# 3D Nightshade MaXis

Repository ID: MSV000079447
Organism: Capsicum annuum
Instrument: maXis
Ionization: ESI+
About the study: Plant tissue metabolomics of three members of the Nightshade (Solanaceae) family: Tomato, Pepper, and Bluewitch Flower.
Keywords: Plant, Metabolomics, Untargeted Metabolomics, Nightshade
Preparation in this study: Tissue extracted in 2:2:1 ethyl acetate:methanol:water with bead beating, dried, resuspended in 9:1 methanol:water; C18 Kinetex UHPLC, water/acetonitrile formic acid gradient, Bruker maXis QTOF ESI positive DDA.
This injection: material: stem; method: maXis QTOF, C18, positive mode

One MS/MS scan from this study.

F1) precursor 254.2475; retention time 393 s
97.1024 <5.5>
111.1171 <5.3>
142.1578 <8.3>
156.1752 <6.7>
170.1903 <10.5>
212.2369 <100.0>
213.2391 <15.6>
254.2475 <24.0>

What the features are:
F1 (254.2475): Best ion formula, uncertain: C16H32NO+.
Annotated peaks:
- 97.1024: C7H13+
- 111.1171: C8H15+
- 142.1578: C9H20N+
- 156.1752: C10H22N+
- 170.1903: C11H24N+
- 212.2369: C14H30N+
- 254.2475: precursor
